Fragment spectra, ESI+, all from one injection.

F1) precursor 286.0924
269.1133 [966] 269.0853 [1570] 268.0817 [10000] [C12H14NO6+] 250.0711 [2406] [C12H12NO5+] 232.0606 [2362] [C12H10NO4+] 222.0762 [966] [C11H12NO4+] 214.0502 [605] [C12H8NO3+] 211.1082 [1199] 209.0644 [556] 208.0608 [4250] [C10H10NO4+] 204.0658 [464] [C11H10NO3+] 202.0505 [514] [C11H8NO3+] 190.0503 [2014] [C10H8NO3+] 188.0346 [1068] [C10H6NO3+] 178.0502 [3767] [C9H8NO3+] 166.0501 [1056] [C8H8NO3+] 164.0343 [495] [C8H6NO3+] 162.0551 [470] [C9H8NO2+] 160.0394 [2418] [C9H6NO2+] 140.0709 [522] [C7H10NO2+] 134.0604 [532] [C8H8NO+] 61.0289 [465] [C2H5O2+]
Assignment: C12H16NO7+; most likely C12H15NO7 as [M+H]+. No structure assigned. RT 0.4 min.

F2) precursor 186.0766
186.0766 [1274] [C8H12NO4+ (precursor)] 170.0814 [672] 167.0535 [349] 163.9404 [461] 142.0866 [358] 141.0744 [792] 140.0710 [10000] [C7H10NO2+] 128.9511 [359] 126.0554 [623] [C6H8NO2+] 119.9754 [305] 112.0759 [2433] [C6H10NO+] 86.0966 [486] [C5H12N+] 84.0445 [555] [C4H6NO+] 72.0811 [384] 55.9349 [305]
Assignment: The ion is C8H12NO4+. RT 0.4 min.

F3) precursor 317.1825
299.1716 [4727] [C13H23N4O4+] 299.0959 [1019] 273.0903 [1385] 200.1036 [1672] [C8H14N3O3+] 183.0768 [1141] [C8H11N2O3+] 182.0928 [4114] [C8H12N3O2+] 181.0430 [2510] 172.1081 [1093] [C7H14N3O2+] 171.1494 [1199] [C9H19N2O+] 157.1337 [1146] [C8H17N2O+] 155.0818 [4626] [C7H11N2O2+] 154.0977 [5850] [C7H12N3O+] 147.0768 [1318] [C5H11N2O3+] 143.1182 [881] [C7H15N2O+] 130.0502 [1265] [C5H8NO3+] 129.1025 [1312] [C6H13N2O+] 118.0865 [8159] [C5H12NO2+] 86.0966 [1533] [C5H12N+] 84.0810 [2483] [C5H10N+] 84.0446 [2178] [C4H6NO+] 83.0605 [2646] [C4H7N2+] 72.0811 [10000] [C4H10N+]
Assignment: C13H25N4O5+; most likely C13H24N4O5 as [M+H]+. No structure assigned. RT 0.4 min.
Ranked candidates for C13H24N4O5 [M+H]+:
  Gln-Ala-Val, CC(NC(=O)C(N)CCC(N)=O)C(=O)NC(C(=O)O)C(C)C: 0.47
  something else: 0.53

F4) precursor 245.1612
245.1611 [10000] [C10H21N4O3+ (precursor)] 228.1344 [2108] [C10H18N3O3+] 227.1509 [306] [C10H19N4O2+] 186.1129 [2405] [C9H16NO3+ (*CCCC(NC(=O)CCC)C(=O)O)] 185.1290 [1074] [C9H17N2O2+] 175.1193 [2463] [C6H15N4O2+ (*NC(CCCN=C(N)N)C(=O)O)] 158.0925 [3503] [C6H12N3O2+ (*C(CCCN=C(N)N)C(=O)O)] 132.0657 [297] 130.0979 [342] [C5H12N3O+] 116.0708 [1302] [C5H10NO2+] 115.0868 [1667] [C5H11N2O+] 114.1028 [421] [C5H12N3+] 113.0711 [606] [C5H9N2O+] 112.0872 [741] [C5H10N3+] 100.0758 [723] [C5H10NO+] 88.0757 [345] [C4H10NO+ (*NC(=O)CCC)] 84.0810 [334] 72.0811 [554] [C4H10N+] 71.0494 [299] [C4H7O+ (*C(=O)CCC)] 70.0655 [2070] [C4H8N+] 60.0812 [407] 60.0561 [509]
Assignment: C4:0 N-Acyl Arginine, C10H20N4O3, [M+H]+, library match (level 2). SMILES CCCC(=O)NC(CCCN=C(N)N)C(=O)O. RT 0.4 min.

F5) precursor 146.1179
146.1179 [10000] [C7H16NO2+ (precursor)] 130.0867 [1259] [C6H12NO2+] 130.0503 [772] 129.1390 [402] 128.1073 [527] [C7H14NO+] 128.0709 [327] 112.1123 [785] 102.0551 [864] [C4H8NO2+] 100.1122 [1243] [C6H14N+] 100.0758 [275] 88.0475 [323] 87.0442 [7202] [C4H7O2+] 86.0966 [592] [C5H12N+] 86.0602 [888] [C4H8NO+] 84.0809 [2480] [C5H10N+] 84.0445 [2278] [C4H6NO+] 75.0919 [221] 72.0811 [3008] [C4H10N+] 70.0654 [245] 60.0812 [3877] [C3H10N+] 58.0656 [279]
Assignment: The ion is C7H16NO2+. RT 0.4 min.

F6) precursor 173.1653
173.1653 [5205] [C9H21N2O+ (precursor)] 157.1418 [452] 156.1385 [4336] [C9H18NO+] 131.1183 [3916] [C6H15N2O+] 128.9511 [380] 115.0949 [478] 114.0916 [7041] [C6H12NO+] 113.1075 [337] 103.1231 [752] [C5H15N2+] 100.1123 [327] 100.0758 [750] [C5H10NO+] 87.0999 [521] 86.0966 [10000] [C5H12N+] 72.0811 [1340] [C4H10N+] 71.0495 [677] [C4H7O+]
Assignment: C9H21N2O+; most likely C9H20N2O as [M+H]+. No structure assigned. RT 0.5 min.
Ranked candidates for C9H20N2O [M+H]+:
  N-(5-aminopentyl)butanamide, CCCC(=O)NCCCCCN (in silico): 0.10
  N-(5-aminopentyl)-2-methylpropanamide, CC(C)C(=O)NCCCCCN: 0.09
  something else: 0.81

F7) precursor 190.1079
190.1081 [1377] [C8H16NO4+ (precursor)] 172.9561 [1398] 172.0972 [1016] [C8H14NO3+] 160.0758 [3916] 148.0971 [1611] [C6H14NO3+] 148.0758 [948] 146.0603 [690] 144.1023 [10000] [C7H14NO2+] 131.0495 [635] 130.0502 [754] [C5H8NO3+] 128.0197 [843] 120.0811 [899] 119.0494 [1710] [C8H7O+] 102.0915 [4221] [C5H12NO+] 102.0553 [675] [C4H8NO2+] 91.0544 [1362] [C7H7+] 90.0551 [731] [C3H8NO2+] 85.0649 [4219] [C5H9O+] 84.0809 [3235] [C5H10N+] 81.0338 [1033] [C5H5O+] 72.0811 [808] [C4H10N+] 60.0450 [1042] [C2H6NO+]
Assignment: The ion is C8H16NO4+. RT 0.5 min.

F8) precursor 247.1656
247.1655 [10000] [C11H23N2O4+ (precursor)] 225.9800 [147] 224.9271 [234] 202.1639 [94] 201.1604 [1052] [C10H21N2O2+] 184.0972 [151] [C9H14NO3+] 180.9823 [86] 142.0866 [210] [C7H12NO2+] 130.0504 [105] [C5H8NO3+] 124.0872 [141] 118.0865 [344] [C5H12NO2+] 116.0710 [101] [C5H10NO2+] 100.0759 [394] [C5H10NO+] 98.0600 [122] [C5H8NO+] 86.0966 [86] [C5H12N+] 84.0810 [83] [C5H10N+] 84.0445 [148] [C4H6NO+] 74.0968 [228] [C4H12N+] 74.0604 [107] [C3H8NO+] 72.0811 [712] [C4H10N+] 60.0812 [745] [C3H10N+] 58.0656 [301] [C3H8N+]
Assignment: The ion is C11H23N2O4+. RT 0.5 min.

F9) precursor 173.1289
173.1288 [1414] [C8H17N2O2+ (precursor)] 156.1385 [2502] 149.9616 [516] 149.9408 [793] 146.9617 [685] 132.1216 [596] 131.1183 [6152] [C6H15N2O+] 128.9511 [1509] 128.1438 [894] 128.0709 [942] [C6H10NO2+] 115.0949 [700] 114.0916 [10000] [C6H12NO+] 105.9350 [485] 101.1156 [600] 100.1122 [2407] [C6H14N+] 100.0758 [790] [C5H10NO+] 87.0441 [709] [C4H7O2+] 86.0966 [5215] [C5H12N+] 74.0968 [1890] [C4H12N+] 72.0811 [2876] [C4H10N+] 72.0447 [470] [C3H6NO+] 71.0495 [521] [C4H7O+]
Assignment: The ion is C8H17N2O2+. May be an in-source fragment. RT 0.5 min.

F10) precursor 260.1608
260.1610 [310] [C11H22N3O4+ (precursor)] 244.1375 [526] 243.1529 [1201] 243.1342 [3882] [C11H19N2O4+] 242.1502 [10000] [C11H20N3O3+] 242.0664 [321] 216.0328 [391] 214.1444 [507] 198.1325 [534] 197.1292 [7427] [C10H17N2O2+] 196.1451 [2336] [C10H18N3O+] 143.1184 [1305] [C7H15N2O+] 132.1023 [2620] [C6H14NO2+] 129.0663 [2761] [C5H9N2O2+] 111.0442 [327] 101.0712 [620] [C4H9N2O+] 100.0758 [516] [C5H10NO+] 87.0999 [414] 86.0966 [6201] [C5H12N+] 84.0810 [493] [C5H10N+] 84.0446 [3311] [C4H6NO+] 83.0606 [3804] [C4H7N2+]
Assignment: C11H22N3O4+; most likely C11H21N3O4 as [M+H]+. No structure assigned. RT 0.5 min.
Ranked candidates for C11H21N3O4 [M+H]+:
  Gln-Ile, CCC(C)C(NC(=O)C(N)CCC(N)=O)C(=O)O: 0.10
  Gln-Leu, CC(C)CC(NC(=O)C(N)CCC(N)=O)C(=O)O: 0.06
  something else: 0.84

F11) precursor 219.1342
219.1342 [1790] [C9H19N2O4+ (precursor)] 202.0871 [391] 202.0177 [1063] 201.1242 [972] [C9H17N2O3+] 176.1185 [623] 175.0866 [1048] 174.1323 [398] 174.0916 [486] 173.1289 [5625] [C8H17N2O2+] 160.0760 [3625] 133.1058 [665] 132.1024 [8306] [C6H14NO2+] 128.1074 [502] [C7H14NO+] 122.0580 [3242] 118.0865 [377] 111.0444 [1205] 110.0604 [390] 90.9768 [551] 87.0555 [481] [C3H7N2O+] 87.0443 [388] 86.0966 [6655] [C5H12N+] 60.0449 [10000] [C2H6NO+]
Assignment: Tentative: Serylleucine (C9H18N2O4, [M+H]+), CC(C)CC(NC(=O)C(N)CO)C(=O)O, or a close isomer. Ambiguous: Ser-Ile (CCC(C)C(NC(=O)C(N)CO)C(=O)O) fits too. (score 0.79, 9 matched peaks). RT 0.5 min.

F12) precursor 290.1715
203.1395 [356] 201.1239 [1700] [C9H17N2O3+] 174.1321 [964] 173.1289 [10000] [C8H17N2O2+] 143.1184 [622] [C7H15N2O+] 87.0555 [759] [C3H7N2O+] 86.0966 [3303] [C5H12N+] 60.0449 [562] [C2H6NO+]
Assignment: C12H24N3O5+; most likely C12H23N3O5 as [M+H]+. No structure assigned. Likely class: Carboxylic acids and derivatives. RT 0.6 min.
Ranked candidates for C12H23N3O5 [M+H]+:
  Leu-Ser-Ala, CC(C)CC(N)C(=O)NC(CO)C(=O)NC(C)C(=O)O: 0.08
  Ser-Leu-Ala, CC(C)CC(NC(=O)C(N)CO)C(=O)NC(C)C(=O)O: 0.07
  Gly-Leu-Thr, CC(C)CC(NC(=O)CN)C(=O)NC(C(=O)O)C(C)O: 0.06
  something else: 0.79

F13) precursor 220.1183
220.1182 [3906] [C9H18NO5+ (precursor)] 202.1080 [3250] [C9H16NO4+] 184.0973 [2349] [C9H14NO3+] 174.1128 [303] [C8H16NO3+] 142.0867 [560] [C7H12NO2+] 132.1023 [399] 124.0760 [1068] [C7H10NO+] 116.0345 [1582] [C4H6NO3+ (*C(=O)NCCC(=O)O)] 103.0755 [698] [C5H11O2+ (*C(O)C(C)(C)CO)] 98.0238 [679] [C4H4NO2+] 95.0492 [429] [C6H7O+] 91.0584 [323] 90.0551 [10000] [C3H8NO2+] 86.0966 [494] [C5H12N+] 85.0650 [768] [C5H9O+] 72.0447 [883] [C3H6NO+] 69.0703 [413] [C5H9+] 60.0449 [578]
Assignment: Level 2: pantothenic acid | C9H17NO5 | [M+H]+ | CC(C)(CO)C(O)C(=O)NCCC(=O)O. RT 0.6 min.

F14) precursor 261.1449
244.1375 [492] 243.1341 [4751] [C11H19N2O4+] 242.1499 [417] 225.1237 [567] [C11H17N2O3+] 198.1327 [1263] 197.1291 [10000] [C10H17N2O2+] 169.1339 [419] [C9H17N2O+] 143.1183 [1109] [C7H15N2O+] 132.1023 [4824] [C6H14NO2+] 129.0662 [2449] [C5H9N2O2+] 102.0552 [873] [C4H8NO2+] 91.8892 [322] 87.1000 [400] 86.0966 [6421] [C5H12N+] 84.0446 [4712] [C4H6NO+] 69.0703 [385]
Assignment: C11H21N2O5+; most likely C11H20N2O5 as [M+H]+. No structure assigned. RT 0.6 min.
Ranked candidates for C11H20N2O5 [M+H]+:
  glutamylisoleucine, CCC(C)C(NC(=O)C(N)CCC(=O)O)C(=O)O: 0.43
  Glu-Leu, CC(C)CC(NC(=O)C(N)CCC(=O)O)C(=O)O: 0.03
  gamma-Glu-Ile, CCC(C)C(NC(=O)CCC(N)C(=O)O)C(=O)O: 0.03
  something else: 0.51

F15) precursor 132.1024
132.1025 [681] [C6H14NO2+ (precursor)] 125.0029 [579] 122.0195 [957] 116.0710 [1317] [C5H10NO2+] 115.9643 [490] 114.0917 [1002] [C6H12NO+] 113.9640 [2338] 97.0076 [343] 90.9478 [1318] 90.9033 [423] 89.0021 [496] 88.0758 [403] [C4H10NO+] 88.0043 [410] 87.0999 [614] 87.0442 [370] 86.0966 [10000] [C5H12N+] 74.0240 [356] 72.9374 [3164] 72.0811 [803] [C4H10N+] 70.0655 [2223] [C4H8N+] 69.0703 [425] [C5H9+]
Assignment: C6H14NO2+; most likely C6H13NO2 as [M+H]+. No structure assigned. Likely class: Carboxylic acids and derivatives. RT 0.6 min.
Ranked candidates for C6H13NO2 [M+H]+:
  Leucine, CC(C)CC(N)C(=O)O: 0.14
  Isoleucine, CCC(C)C(N)C(=O)O: 0.12
  Norleucine, CCCCC(N)C(=O)O: 0.05
  something else: 0.69

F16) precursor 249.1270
249.1255 [805] [C10H21N2O3S+ (precursor)] 203.1222 [387] [C9H19N2OS+] 201.1239 [1207] [C9H17N2O3+] 118.0866 [445] [C5H12NO2+ (*NC(C(=O)O)C(C)C)] 105.0565 [439] 104.0530 [10000] [C4H10NS+ (*C(N)CCSC)] 74.0604 [418] [C3H8NO+] 72.0811 [706] [C4H10N+ valine immonium] 61.0111 [757] [C2H5S+] 56.0500 [3853] [C3H6N+]
Assignment: Neutral formula C10H20N2O3S ([M+H]+); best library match met-val, SMILES CSCCC(N)C(=O)NC(C(=O)O)C(C)C. RT 0.6 min.

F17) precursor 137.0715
137.0714 [10000] [C7H9N2O+ (precursor)] 128.9512 [2092] 121.0653 [482] 120.0447 [584] [C7H6NO+] 113.9640 [822] 111.0555 [449] [C5H7N2O+] 110.0967 [326] 110.0602 [916] [C6H8NO+] 109.0650 [544] 108.0446 [724] [C6H6NO+] 96.0809 [302] 96.0444 [1494] [C5H6NO+] 95.0855 [346] 95.0605 [4751] [C5H7N2+] 93.0701 [412] 92.0577 [386] 91.0543 [1670] 82.0653 [779] [C5H8N+] 81.0701 [789] [C6H9+] 80.0497 [630] [C5H6N+] 67.0547 [550] [C5H7+] 55.9349 [791]
Assignment: The ion is C7H9N2O+. RT 0.7 min.

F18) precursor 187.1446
187.1446 [2715] [C9H19N2O2+ (precursor)] 181.9510 [530] 163.9405 [1401] 146.1373 [742] 145.1339 [10000] [C7H17N2O+] 142.0324 [762] 131.1185 [421] [C6H15N2O+] 129.1107 [633] 128.9511 [503] 128.1073 [8125] [C7H14NO+ (*CCCCCNC(C)=O)] 123.9456 [473] 119.9755 [519] 114.0917 [709] [C6H12NO+ (*CCCCNC(C)=O)] 113.9641 [310] 105.9349 [602] 100.0760 [369] 90.9479 [352] 86.0966 [6455] [C5H12N+] 84.0447 [353] 72.0811 [845] 72.0448 [647] [C3H6NO+] 55.9349 [770]
Assignment: C9H18N2O2, seen as [M+H]+. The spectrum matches N-(5-acetamidopentyl)acetamide, CC(=O)NCCCCCNC(C)=O (MSI level 2). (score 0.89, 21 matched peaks). RT 0.7 min.

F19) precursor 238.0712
238.0714 [4077] [C11H12NO5+ (precursor)] 222.0767 [662] 221.1172 [432] 204.0658 [1342] 194.0819 [455] [C10H12NO3+] 193.0858 [345] 193.0694 [919] 192.1025 [569] 192.0661 [10000] [C10H10NO3+] 175.1233 [1729] 174.0555 [398] 164.0708 [1495] [C9H10NO2+] 160.0761 [403] [C10H10NO+] 153.0421 [497] 148.1123 [1525] 133.0864 [1340] 123.0807 [387] 105.0700 [370] 99.0474 [403] 90.9767 [346] 89.0598 [3022] 73.0287 [626] [C3H5O2+]
Assignment: C11H12NO5+; most likely C11H11NO5 as [M+H]+. No structure assigned. RT 0.7 min.

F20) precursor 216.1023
216.1023 [3271] [C13H14NO2+ (precursor)] 199.0804 [953] 198.0767 [2191] 194.9831 [556] 155.0699 [764] 148.0609 [1245] 139.0761 [569] [C8H11O2+] 130.0505 [1379] 122.0683 [1302] 121.0651 [10000] [C8H9O+] 119.0858 [524] [C9H11+] 114.0375 [1976] 109.0654 [555] [C7H9O+] 107.0855 [566] [C8H11+] 102.0552 [862] [C4H8NO2+] 97.0287 [640] [C5H5O2+] 96.0445 [3333] [C5H6NO+] 93.0700 [557] [C7H9+] 80.9480 [1561] 72.0812 [606] 71.0496 [606] [C4H7O+] 70.0655 [969] [C4H8N+]
Assignment: The ion is C13H14NO2+. RT 0.8 min.

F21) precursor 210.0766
210.0765 [3997] [C10H12NO4+ (precursor)] 193.0696 [1171] 192.0660 [10000] [C10H10NO3+] 175.0587 [667] 174.0554 [5098] [C10H8NO2+] 153.0424 [3721] [C7H7NO3+•] 152.0347 [352] 148.0761 [1630] [C9H10NO+] 146.0605 [1656] [C9H8NO+] 118.0654 [486] [C8H8N+]
Assignment: C10H12NO4+; most likely C10H11NO4 as [M+H]+. No structure assigned. RT 0.9 min.
Ranked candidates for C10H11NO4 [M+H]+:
  CC(=O)CNc1cc(C(=O)O)ccc1O: 0.24
  something else: 0.76

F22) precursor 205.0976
205.0977 [506] [C11H13N2O2+ (precursor)] 189.0746 [832] 188.0711 [10000] [C11H10NO2+] 188.0345 [341] 170.0604 [347] [C11H8NO+] 163.9405 [419] 159.0920 [502] [C10H11N2+] 147.0636 [859] 146.0604 [7759] [C9H8NO+] 144.0812 [1150] [C10H10N+] 132.0813 [343] [C9H10N+] 118.0655 [562] [C8H8N+] 116.0532 [363]
Assignment: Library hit: Tryptophan; C11H12N2O2; [M+H]+; c1cccc2c(CC(N)C(=O)O)c[nH]c12. Alternative with the same formula: O=C(O)CNCc1c[nH]c2ccccc12. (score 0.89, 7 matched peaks). RT 1.0 min.

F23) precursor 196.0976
196.0976 [10000] [C10H14NO3+ (precursor)] 179.1072 [1300] 178.0864 [2620] [C10H12NO2+] 178.0504 [2522] 174.9852 [1162] 172.9778 [1578] 154.0867 [1267] [C8H12NO2+] 154.0503 [2200] [C7H8NO3+] 153.0426 [2435] [C7H7NO3+•] 151.0759 [1304] [C9H11O2+] 149.9617 [3459] 137.0603 [3428] [C8H9O2+] 136.0763 [1421] [C8H10NO+] 136.0398 [4116] [C7H6NO2+] 133.0862 [1237] 131.9515 [1964] 126.9723 [2357] 125.9648 [978] 109.0652 [1156] [C7H9O+] 89.0599 [3530] [C4H9O2+] 73.0288 [1527] [C3H5O2+] 51.9405 [996]
Assignment: C10H14NO3+; most likely C10H13NO3 as [M+H]+. No structure assigned. RT 1.1 min.
Ranked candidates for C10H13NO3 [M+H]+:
  4-hydroxy-3-(propan-2-ylamino)benzoic acid, CC(C)Nc1cc(C(=O)O)ccc1O: 0.11
  4-hydroxy-3-(propylamino)benzoic acid, CCCNc1cc(C(=O)O)ccc1O: 0.05
  something else: 0.84

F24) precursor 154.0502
154.0502 [10000] [C7H8NO3+ (precursor)] 149.9617 [261] 137.0431 [267] 136.0761 [139] 136.0398 [3696] [C7H6NO2+] 131.9747 [556] 130.0172 [170] 126.9723 [132] 126.0554 [313] [C6H8NO2+] 114.0552 [187] 113.9640 [1680] 112.0759 [152] 111.0441 [218] [C6H7O2+] 110.0602 [130] 109.0651 [189] 108.0446 [1019] [C6H6NO+] 90.9478 [303] 85.9456 [142] 80.0498 [214] [C5H6N+] 72.9375 [645] 67.0546 [147] 51.9405 [136]
Assignment: C7H8NO3+; most likely C7H7NO3 as [M+H]+. No structure assigned. RT 1.1 min.
Ranked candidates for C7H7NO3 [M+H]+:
  5-Aminosalicylic acid, Nc1ccc(O)c(C(=O)O)c1: 0.16
  Iso-maleimycin, O=C1NC(=O)C2=C1CC(O)C2: 0.06
  2-Amino-5-hydroxybenzoic acid, Nc1ccc(O)cc1C(=O)O: 0.06
  3-Hydroxyanthranilic acid, Nc1c(O)cccc1C(=O)O: 0.06
  something else: 0.66

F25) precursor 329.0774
329.0774 [3398] [C16H13N2O6+ (precursor)] 312.0701 [2041] 311.0665 [10000] [C16H11N2O5+] 294.0595 [351] 293.0560 [3218] [C16H9N2O4+] 176.0573 [417]
Assignment: C16H13N2O6+; most likely C16H12N2O6 as [M+H]+. No structure assigned. RT 1.1 min.
Ranked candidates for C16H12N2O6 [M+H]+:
  Actinocin, Cc1c2oc3c(C)ccc(C(=O)O)c3nc-2c(C(=O)O)c(N)c1=O: 0.16
  O=C(O)c1cccc(N=CC=Nc2cccc(C(=O)O)c2O)c1O: 0.10
  O=C(O)c1cc(N=CC=Nc2ccc(O)c(C(=O)O)c2)ccc1O: 0.05
  O=C(O)c1ccc(N=CC=Nc2ccc(C(=O)O)c(O)c2)cc1O: 0.04
  something else: 0.65

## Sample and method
Organism or sample type: Homo sapiens
Acquired on: Q Exactive
Preparation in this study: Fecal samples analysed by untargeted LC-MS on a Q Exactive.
Material: feces
Clinical group: inflammatory bowel disease
Study: IBD Stool Samples Metabolomics
